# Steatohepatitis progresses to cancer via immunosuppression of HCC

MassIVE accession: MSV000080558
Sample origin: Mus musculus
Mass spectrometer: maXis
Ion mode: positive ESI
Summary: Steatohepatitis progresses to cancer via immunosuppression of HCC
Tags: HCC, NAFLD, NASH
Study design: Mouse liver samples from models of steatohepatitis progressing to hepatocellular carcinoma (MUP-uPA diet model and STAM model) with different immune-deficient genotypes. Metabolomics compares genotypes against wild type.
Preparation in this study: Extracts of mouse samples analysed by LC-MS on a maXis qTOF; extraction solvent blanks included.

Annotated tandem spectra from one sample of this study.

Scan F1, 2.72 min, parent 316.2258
86.0962,92 (C5H12N+) | 120.0809,23 (C8H10N+) | 132.1015,21 (C6H14NO2+) | 136.0790,15 | 157.1357,84 (C8H17N2O+) | 158.1373,15 | 185.1308,100 (C9H17N2O2+) | 203.1391,16 (C9H19N2O3+) |
205.1046,24 | 245.1875,15 (C12H25N2O3+ (C3H5NO lost)) | 305.1273,16 | 314.2142,13 | 314.6660,15 | 316.2245,38 (C15H30N3O4+ (precursor))
Call: C15H30N3O4+; most likely C15H29N3O4 as [M+H]+. No structure assigned. (p = 0.94).
Ranked candidates for C15H29N3O4 [M+H]+: Ala-Leu-Leu, CC(C)CC(NC(=O)C(CC(C)C)NC(=O)C(C)N)C(=O)O 0.06; Ala-Ile-Ile, CCC(C)C(NC(=O)C(NC(=O)C(C)N)C(C)CC)C(=O)O 0.04; Ala-Leu-Ile, CCC(C)C(NC(=O)C(CC(C)C)NC(=O)C(C)N)C(=O)O 0.03; Ala-Ile-Leu, CCC(C)C(NC(=O)C(C)N)C(=O)NC(CC(C)C)C(=O)O 0.03; not listed 0.84

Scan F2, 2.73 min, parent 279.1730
86.0960,87 (C5H12N+) | 120.0813,100 (C8H10N+) | 121.0843,6 | 166.0878,20 (C9H12NO2+) | 233.1659,6 | 279.1718,100 (C15H23N2O3+ (precursor))
Call: Formula C15H22N2O3, ion [M+H]+. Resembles H-Leu-Phe-OH (CC(C)CC(N)C(=O)NC(Cc1ccccc1)C(=O)O) but not peak for peak; possibly an isomer. The isomer H-Phe-Leu-OH (CC(C)CC(NC(=O)C(N)Cc1ccccc1)C(=O)O) fits about as well.

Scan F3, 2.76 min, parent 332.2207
86.0966,38 (C5H12N+) | 120.0838,10 | 129.1046,7 (C6H13N2O+) | 132.1059,12 | 147.1098,13 | 171.1145,11 (C8H15N2O2+) | 173.1303,92 (C8H17N2O2+) | 174.1339,11 |
201.1259,100 (C9H17N2O3+) | 202.1255,13 (C13H16NO+) | 219.1397,8 (C14H19O2+) | 330.1381,13 | 330.1652,11 | 332.2245,41
Call: C15H30N3O5+; most likely C15H29N3O5 as [M+H]+. No structure assigned. (p = 0.94).
Ranked candidates for C15H29N3O5 [M+H]+: Ser-Leu-Leu, CC(C)CC(NC(=O)C(CC(C)C)NC(=O)C(N)CO)C(=O)O 0.23; Ser-Leu-Ile, CCC(C)C(NC(=O)C(CC(C)C)NC(=O)C(N)CO)C(=O)O 0.09; Ser-Ile-Leu, CCC(C)C(NC(=O)C(N)CO)C(=O)NC(CC(C)C)C(=O)O 0.07; Ser-Ile-Ile, CCC(C)C(NC(=O)C(NC(=O)C(N)CO)C(C)CC)C(=O)O 0.05; not listed 0.56

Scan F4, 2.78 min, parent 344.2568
86.0965,100 (C5H12N+) | 183.1496,39 (C10H19N2O+) | 185.1660,62 (C10H21N2O+) | 187.1456,18 (C9H19N2O2+) | 199.1848,16 | 211.1460,25 (C11H19N2O2+) | 213.1622,81 (C11H21N2O2+) | 215.1420,16 |
227.1782,42 (C12H23N2O2+) | 229.1559,92 (C11H21N2O3+) | 231.1699,19 (C11H23N2O3+) | 342.1669,37 | 342.2423,94 | 344.2580,49 (C17H34N3O4+ (precursor))
Call: C17H34N3O4+; most likely C17H33N3O4 as [M+H]+. No structure assigned. (p = 0.97)

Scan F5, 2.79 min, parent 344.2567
86.0960,45 (C5H12N+) | 183.1522,19 (C10H19N2O+) | 185.1661,55 (C10H21N2O+) | 187.1442,9 (C9H19N2O2+) | 199.1837,19 (C11H23N2O+) | 211.1430,22 (C11H19N2O2+) | 213.1620,100 (C11H21N2O2+) | 214.1676,17 |
215.1366,8 | 227.1769,29 (C12H23N2O2+) | 229.1567,34 (C11H21N2O3+) | 231.1705,8 (C11H23N2O3+) | 342.2431,64 | 344.2564,38 (C17H34N3O4+ (precursor))
Call: C17H34N3O4+; most likely C17H33N3O4 as [M+H]+. No structure assigned. (p = 0.98)

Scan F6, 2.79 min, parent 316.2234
86.0964,70 (C5H12N+) | 112.0779,14 (C6H10NO+) | 120.0823,20 (C8H10N+) | 130.0862,14 (C6H12NO2+) | 132.1020,12 (C6H14NO2+) | 157.1337,64 (C8H17N2O+) | 159.0947,29 | 172.1112,13 (C12H14N+) |
185.1309,100 (C9H17N2O2+) | 188.0699,19 | 203.1417,13 | 301.1567,14 | 314.2079,33 | 316.2211,54 (C15H30N3O4+ (precursor))
Call: C15H30N3O4+; most likely C15H29N3O4 as [M+H]+. No structure assigned. (p = 0.94).
Ranked candidates for C15H29N3O4 [M+H]+: Ala-Leu-Leu, CC(C)CC(NC(=O)C(CC(C)C)NC(=O)C(C)N)C(=O)O 0.06; Ala-Ile-Ile, CCC(C)C(NC(=O)C(NC(=O)C(C)N)C(C)CC)C(=O)O 0.04; Ala-Leu-Ile, CCC(C)C(NC(=O)C(CC(C)C)NC(=O)C(C)N)C(=O)O 0.03; Ala-Ile-Leu, CCC(C)C(NC(=O)C(C)N)C(=O)NC(CC(C)C)C(=O)O 0.03; not listed 0.84

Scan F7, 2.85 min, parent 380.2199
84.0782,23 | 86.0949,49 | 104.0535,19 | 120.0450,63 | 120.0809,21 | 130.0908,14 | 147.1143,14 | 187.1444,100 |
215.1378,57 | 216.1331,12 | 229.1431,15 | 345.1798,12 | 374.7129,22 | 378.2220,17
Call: Not annotated.

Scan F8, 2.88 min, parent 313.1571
86.0958,9 (C5H12N+) | 120.0820,100 (C8H10N+) | 121.0856,9 | 166.0894,10 | 313.1567,37 (C18H21N2O3+ (precursor))
Call: Phe-Phe, NC(Cc1ccccc1)C(=O)NC(Cc1ccccc1)C(=O)O or a close isomer (C18H20N2O3, [M+H]+). (p = 0.91).
Ranked candidates for C18H20N2O3 [M+H]+: Phe-Phe, NC(Cc1ccccc1)C(=O)NC(Cc1ccccc1)C(=O)O 0.91; not listed 0.09

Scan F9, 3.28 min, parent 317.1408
107.0487,24 (C7H7O+) | 133.0667,52 (C9H9O+) | 145.0665,16 (C10H9O+) | 159.0812,10 (C11H11O+) | 161.0616,32 (C10H9O2+) | 179.0692,11 (C10H11O3+) | 187.0821,16 | 205.0897,22 |
239.1122,12 | 263.1098,9 (C18H15O2+ (3 H2O lost)) | 281.1203,100 (C18H17O3+ (2 H2O lost)) | 282.1217,22 | 283.1241,9 | 300.1958,14
Call: C18H21O5+; most likely C18H20O5 as [M+H]+. No structure assigned. (p = 0.95)

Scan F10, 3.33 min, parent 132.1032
86.0963,59 (C5H12N+ (CH2O2 lost)) | 87.0806,11 (C5H11O+ (CH3NO lost)) | 113.9669,9 | 132.1038,100 (C6H14NO2+ (precursor))
Call: C6H14NO2+; most likely C6H13NO2 as [M+H]+. No structure assigned. (p = 0.97).
Ranked candidates for C6H13NO2 [M+H]+: Isoleucine, CCC(C)C(N)C(=O)O 0.30; Leucine, CC(C)CC(N)C(=O)O 0.05; not listed 0.65

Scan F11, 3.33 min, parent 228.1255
140.0727,5 (C7H10NO2+ (C4H8O2 lost)) | 182.1192,100 (C10H16NO2+ (CH2O2 lost)) | 183.1219,10 | 228.1247,16 (C11H18NO4+ (precursor))
Call: C11H18NO4+; most likely C11H17NO4 as [M+H]+. No structure assigned. (p = 0.97).
Ranked candidates for C11H17NO4 [M+H]+: 2-(2,6-dioxopiperidin-1-yl)-4-methylpentanoic acid, CC(C)CC(C(=O)O)N1C(=O)CCCC1=O 0.14; 2-(2,6-dioxopiperidin-1-yl)-3-methylpentanoic acid, CCC(C)C(C(=O)O)N1C(=O)CCCC1=O 0.14; 2-(2,6-dioxopiperidin-1-yl)hexanoic acid, CCCCC(C(=O)O)N1C(=O)CCCC1=O 0.08; not listed 0.64

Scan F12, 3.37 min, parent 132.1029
86.0960,71 (C5H12N+ (CH2O2 lost)) | 87.0947,8 | 107.0673,6 | 113.9658,12 | 132.1036,100 (C6H14NO2+ (precursor))
Call: C6H14NO2+; most likely C6H13NO2 as [M+H]+. No structure assigned. (p = 0.95).
Ranked candidates for C6H13NO2 [M+H]+: Isoleucine, CCC(C)C(N)C(=O)O 0.30; Leucine, CC(C)CC(N)C(=O)O 0.05; not listed 0.65

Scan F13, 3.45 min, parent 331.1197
197.0959,11 (C14H13O+) | 207.0836,14 (C15H11O+) | 211.0724,12 | 221.0978,20 (C16H13O+) | 225.0926,32 (C15H13O2+) | 249.0904,24 (C17H13O2+ (CH6O4 lost)) | 267.1031,52 (C17H15O3+ (CH2O2 + H2O lost)) | 268.1081,14 |
285.1143,18 (C17H17O4+ (CH2O2 lost)) | 295.0985,100 (C18H15O4+ (2 H2O lost)) | 296.0988,20 | 313.1081,15 (C18H17O5+ (H2O lost)) | 314.1496,12 | 329.1908,17
Call: C18H19O6+; most likely C18H18O6 as [M+H]+. No structure assigned. (p = 0.92).
Ranked candidates for C18H18O6 [M+H]+: O=C(O)CCc1ccc(O)c(-c2cc(CCC(=O)O)ccc2O)c1 0.16; C=C(Cc1cccc(CC(=C)C(=O)O)c1CC(=C)C(=O)O)C(=O)O 0.09; O=C(O)CCCC1=C(CCCC(=O)O)C(=O)c2ccccc2C1=O 0.06; 2,2-bis(3-hydroxyphenyl)hexanedioic acid, O=C(O)CCCC(C(=O)O)(c1cccc(O)c1)c1cccc(O)c1 0.04; not listed 0.65

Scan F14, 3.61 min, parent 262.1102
156.0822,5 (C11H10N+) | 174.0938,7 (C11H12NO+ (C3H4O3 lost)) | 216.1042,100 (C13H14NO2+ (CH2O2 lost)) | 217.1067,20 | 262.1105,16 (C14H16NO4+ (precursor))
Call: C14H16NO4+; most likely C14H15NO4 as [M+H]+. No structure assigned. (p = 0.92)

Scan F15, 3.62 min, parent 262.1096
170.0989,6 (C12H12N+ (C2H4O4 lost)) | 216.1037,100 (C13H14NO2+ (CH2O2 lost)) | 217.1084,28 | 262.1094,17 (C14H16NO4+ (precursor))
Call: C14H16NO4+; most likely C14H15NO4 as [M+H]+. No structure assigned. (p = 0.92)

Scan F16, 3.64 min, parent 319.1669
120.0864,11 | 134.0611,19 (C8H8NO+) | 148.0764,100 (C9H10NO+) | 166.0885,83 (C9H12NO2+) | 167.0920,18 | 176.0692,12 | 194.0846,88 | 195.0854,13 |
273.1622,11 (C16H21N2O2+ (CH2O2 lost)) | 291.1742,29 (C16H23N2O3+ (CO lost)) | 292.1782,14 | 301.1555,76 (C17H21N2O3+ (H2O lost)) | 317.1550,13 | 319.1695,81 (C17H23N2O4+ (precursor))
Call: C17H23N2O4+; most likely C17H22N2O4 as [M+H]+. No structure assigned. (p = 0.92)

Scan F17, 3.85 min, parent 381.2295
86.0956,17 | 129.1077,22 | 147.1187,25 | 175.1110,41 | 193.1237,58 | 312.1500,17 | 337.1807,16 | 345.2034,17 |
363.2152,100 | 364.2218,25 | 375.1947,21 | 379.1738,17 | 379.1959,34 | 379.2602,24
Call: Unassigned.

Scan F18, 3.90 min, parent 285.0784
88.1106,2 | 107.0500,1 (C7H7O+) | 186.0752,2 | 197.0609,3 (C13H9O2+ (C3H4O3 lost)) | 213.0564,1 (C13H9O3+ (C3H4O2 lost)) | 225.0594,5 | 229.0865,2 (C14H13O3+ (C2O2 lost)) | 242.0590,10 |
242.1073,1 | 257.1379,1 | 267.1434,1 | 270.0542,12 | 271.0620,2 (C15H11O5+ (CH2 lost)) | 285.0776,100 (C16H13O5+ (precursor))
Call: C16H13O5+; most likely C16H12O5 as [M+H]+. No structure assigned. Class: Flavonoids. (p = 0.90)

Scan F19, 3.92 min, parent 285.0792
134.1082,1 | 169.0661,2 (C12H9O+) | 175.1185,1 | 197.0555,2 | 225.0544,7 (C14H9O3+ (C2H4O2 lost)) | 226.0560,1 | 229.0867,2 (C14H13O3+ (C2O2 lost)) | 241.0508,4 (C14H9O4+ (C2H4O lost)) |
242.0604,8 | 243.1334,1 | 263.1716,1 | 270.0532,14 | 276.1459,2 | 285.0782,100 (C16H13O5+ (precursor))
Call: C16H13O5+; most likely C16H12O5 as [M+H]+. No structure assigned. (p = 0.90).
Ranked candidates: Glycitein, COc1cc2c(=O)c(-c3ccc(O)cc3)coc2cc1O as [M+H]+ 0.07; 2-(3-hydroxy-4-methoxyphenyl)chromenylium-5,7-diol, COc1ccc(-c2ccc3c(O)cc(O)cc3[o+]2)cc1O as [M]+ 0.05; biochanin A, COc1ccc(-c2coc3cc(O)cc(O)c3c2=O)cc1 as [M+H]+ 0.04; 2-(4-hydroxy-3-methoxyphenyl)chromenylium-5,7-diol, COc1cc(-c2ccc3c(O)cc(O)cc3[o+]2)ccc1O as [M]+ 0.03; not listed 0.81

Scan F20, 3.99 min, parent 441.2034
117.0347,7 (C8H5O+) | 145.0305,30 (C9H5O2+) | 149.0627,8 | 177.0563,100 (C10H9O3+) | 178.0592,12 | 265.1566,34 (C14H21N2O3+) | 266.1609,6 | 291.1357,6 (C15H19N2O4+) |
441.2021,46 (C24H29N2O6+ (precursor))
Call: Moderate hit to Diferuloyl putrescine, COc1cc(C=CC(=O)NCCCCNC(=O)C=Cc2ccc(O)c(OC)c2)ccc1O; C24H28N2O6 as [M+H]+. The formula is firmer than the structure.

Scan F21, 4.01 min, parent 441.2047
117.0353,5 (C8H5O+) | 145.0308,19 (C9H5O2+) | 149.0617,5 (C9H9O2+) | 177.0559,100 (C10H9O3+) | 178.0580,9 | 265.1544,25 (C14H21N2O3+) | 439.2265,4 | 441.2034,45 (C24H29N2O6+ (precursor))
Call: Tentative: Diferuloyl putrescine (C24H28N2O6, [M+H]+), COc1cc(C=CC(=O)NCCCCNC(=O)C=Cc2ccc(O)c(OC)c2)ccc1O, or a close isomer.

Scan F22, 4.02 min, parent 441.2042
145.0299,19 (C9H5O2+) | 157.1017,4 | 177.0560,100 (C10H9O3+) | 178.0586,9 | 265.1580,46 | 291.1357,6 (C15H19N2O4+) | 439.2389,5 | 441.2049,75 (C24H29N2O6+ (precursor))
Call: [M+H]+ of C24H28N2O6. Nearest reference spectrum Diferuloyl putrescine, O(C)c1cc(C=CC(=O)NCCCCNC(=O)C=Cc2ccc(O)c(OC)c2)ccc1O; the fit is partial, so an isomer is as likely.

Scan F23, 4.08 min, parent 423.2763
197.1373,14 | 305.2344,17 (C16H33O5+) | 323.2380,37 (C23H31O+) | 333.2224,17 (C24H29O+ (H10O5 lost)) | 341.2536,18 | 351.2358,85 (C24H31O2+ (H8O4 lost)) | 369.2441,62 (C24H33O3+ (3 H2O lost)) | 370.2498,21 |
387.2562,66 (C24H35O4+ (2 H2O lost)) | 388.2533,18 | 405.2666,100 (C24H37O5+ (H2O lost)) | 406.2685,27 | 421.2541,45 | 423.2735,78 (C24H39O6+ (precursor))
Call: C24H39O6+; most likely C24H38O6 as [M+H]+. No structure assigned. (p = 0.96).
Ranked candidates for C24H38O6 [M+H]+: CC(CCC(=O)O)C1CCC2C3C(O)CC4CC(O)CCC4(C)C3C(=O)C(O)C12C 0.20; CC(CCC(=O)O)C1CCC2C3C(O)CC4CC(O)CCC4(C)C3(O)CC(=O)C12C 0.08; CC(CCC(=O)O)C1CCC2C3C(=O)C(O)C4CC(O)CCC4(C)C3CC(O)C12C 0.07; not listed 0.65

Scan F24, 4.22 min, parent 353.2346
101.0607,16 (C5H9O2+) | 111.0431,11 (C6H7O2+) | 119.0866,6 (C9H11+) | 129.0542,10 (C6H9O3+) | 181.0859,9 (C10H13O3+) | 185.0959,9 (C13H13O+) | 189.1660,17 (C14H21+) | 191.1467,7 |
193.0881,5 (C11H13O3+) | 299.2041,11 (C20H27O2+ (3 H2O lost)) | 317.2136,30 (C20H29O3+ (2 H2O lost)) | 335.2222,26 (C20H31O4+ (H2O lost)) | 351.2113,6 | 353.2347,100 (C20H33O5+ (precursor))
Call: The ion is C20H33O5+. (p = 1.00)

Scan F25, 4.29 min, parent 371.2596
119.0865,14 (C9H11+) | 133.1030,15 (C10H13+) | 159.1184,13 (C12H15+) | 169.1047,15 | 183.1194,12 (C14H15+) | 199.1526,12 | 211.1514,13 (C16H19+) | 225.1676,12 |
227.1431,12 (C16H19O+) | 289.1826,12 (C18H25O3+ (C6H10 lost)) | 341.2546,15 | 353.2504,86 (C24H33O2+ (H2O lost)) | 354.2496,26 | 371.2618,100 (C24H35O3+ (precursor))
Call: The ion is C24H35O3+. (p = 0.95)

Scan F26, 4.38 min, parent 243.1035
105.0704,8 (C8H9+) | 107.0488,55 (C7H7O+ hydroxybenzyl) | 123.0449,68 (C7H7O2+) | 124.0481,9 | 133.0654,100 (C9H9O+) | 138.0721,5 | 143.0540,5 | 147.1154,6 |
149.0614,5 (C9H9O2+ (C6H6O lost)) | 155.0530,5 | 180.9809,6 | 182.0982,7 | 225.1828,5 | 243.1026,65 (C15H15O3+ (precursor))
Call: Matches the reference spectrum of Equol. Formula C15H14O3, ion [M+H]+, structure Oc1ccc(C2COc3cc(O)ccc3C2)cc1.

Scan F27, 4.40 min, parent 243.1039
103.0535,4 | 105.0741,4 | 107.0496,47 (C7H7O+ hydroxybenzyl) | 115.0539,4 | 123.0446,86 (C7H7O2+) | 124.0494,4 | 133.0650,46 (C9H9O+) | 134.0711,8 |
137.0607,8 (C8H9O2+) | 149.0589,5 (C9H9O2+ (C6H6O lost)) | 171.0538,4 | 224.1643,4 | 243.1033,100 (C15H15O3+ (precursor))
Call: C15H14O3, seen as [M+H]+. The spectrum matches Equol, Oc1ccc(C2COc3cc(O)ccc3C2)cc1 (MSI level 2). No standard was run, so an isomer is possible.

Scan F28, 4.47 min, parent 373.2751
95.0860,8 (C7H11+) | 105.0703,11 (C8H9+) | 159.1196,14 | 171.1183,8 (C13H15+) | 185.1329,8 (C14H17+) | 187.1515,9 | 213.1651,19 (C16H21+) | 231.1762,11 (C16H23O+) |
335.2317,9 | 337.2574,15 (C24H33O+ (2 H2O lost)) | 353.2542,9 | 355.2639,100 (C24H35O2+ (H2O lost)) | 356.2650,17 | 373.2765,61 (C24H37O3+ (precursor))
Call: The ion is C24H37O3+. (p = 0.99)

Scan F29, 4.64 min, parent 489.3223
157.1017,25 (C12H13+) | 159.1185,26 (C12H15+) | 161.1316,28 (C12H17+) | 173.1340,38 (C13H17+) | 223.1352,31 (C13H19O3+) | 407.2965,29 (C28H39O2+ (CH6O4 lost)) | 425.3131,29 | 435.2936,29 (C29H39O3+ (3 H2O lost)) |
443.3210,40 (C28H43O4+ (CH2O2 lost)) | 453.3006,100 (C29H41O4+ (2 H2O lost)) | 454.3026,32 | 471.3120,67 (C29H43O5+ (H2O lost)) | 487.3370,25 | 489.3266,37 (C29H45O6+ (precursor))
Call: The ion is C29H45O6+. (p = 1.00).
Ranked candidates for C29H44O6 [M+H]+: CC1(C)CCC2(C(=O)O)CCC3=C(CCC4C3(C)CCC3C4(C)CC(O)C(O)C3(C)C(=O)O)C2C1 0.12; not listed 0.88

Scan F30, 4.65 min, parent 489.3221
173.1345,31 (C13H17+) | 223.1348,31 (C13H19O3+) | 353.2522,27 (C24H33O2+) | 371.2596,100 (C24H35O3+) | 389.2812,24 (C28H37O+) | 407.2989,30 (C28H39O2+ (CH6O4 lost)) | 425.3108,29 (C28H41O3+ (CH2O2 + H2O lost)) | 435.2913,27 (C29H39O3+ (3 H2O lost)) |
443.3212,45 (C28H43O4+ (CH2O2 lost)) | 453.3006,97 (C29H41O4+ (2 H2O lost)) | 454.3068,32 | 471.3147,59 (C29H43O5+ (H2O lost)) | 487.3107,24 | 489.3186,55 (C29H45O6+ (precursor))
Call: The ion is C29H45O6+. (p = 0.98)

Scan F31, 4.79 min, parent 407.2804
147.1197,19 | 187.1590,18 | 261.1793,23 | 307.2407,18 (C23H31+) | 325.2531,26 (C23H33O+ (CH6O4 lost)) | 335.2294,18 | 351.2381,24 | 353.2505,97 (C24H33O2+ (3 H2O lost)) |
354.2490,26 | 371.2620,100 (C24H35O3+ (2 H2O lost)) | 372.2611,19 | 387.2510,22 | 389.2727,60 (C24H37O4+ (H2O lost)) | 407.2844,28 (C24H39O5+ (precursor))
Call: The ion is C24H39O5+. (p = 0.99).
Ranked candidates for C24H38O5 [M+H]+: 3alpha,12beta-Dihydroxy-11-oxo-5beta-cholan-24-oic Acid, CC(CCC(=O)O)C1CCC2C3CCC4CC(O)CCC4(C)C3C(=O)C(O)C12C 0.04; 3alpha,9alpha-Dihydroxy-11-oxo-5beta-cholan-24-oic Acid, CC(CCC(=O)O)C1CCC2C3CCC4CC(O)CCC4(C)C3(O)C(=O)CC12C 0.03; CC1CC(=O)C(C)(CCC(=O)O)C2CCC3(C)C(C(C)CCC(=O)O)CCC3C12 0.03; not listed 0.90

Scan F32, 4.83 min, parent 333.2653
81.0700,10 (C6H9+) | 95.0830,7 | 109.0995,7 | 121.1003,15 (C9H13+) | 123.1181,7 (C9H15+) | 150.1348,6 | 165.1258,7 | 261.2221,14 (C18H29O+ (H8O4 lost)) |
277.2204,11 | 279.2334,100 (C18H31O2+ (3 H2O lost)) | 280.2379,35 | 286.1825,6 | 297.2434,53 (C18H33O3+ (2 H2O lost)) | 298.2455,11
Call: C18H37O5+; most likely C18H36O5 as [M+H]+. No structure assigned. (p = 0.94)

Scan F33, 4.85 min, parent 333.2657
81.0700,11 (C6H9+) | 95.0858,12 (C7H11+) | 109.1019,9 (C8H13+) | 123.1195,6 | 179.1414,4 | 243.2154,5 | 248.1314,4 | 261.2228,14 (C18H29O+ (H8O4 lost)) |
279.2346,100 (C18H31O2+ (3 H2O lost)) | 280.2374,23 | 297.2444,64 (C18H33O3+ (2 H2O lost)) | 298.2503,13 | 315.2532,7 (C18H35O4+ (H2O lost))
Call: C18H37O5+; most likely C18H36O5 as [M+H]+. No structure assigned. Class: Fatty Acyls. (p = 0.97)
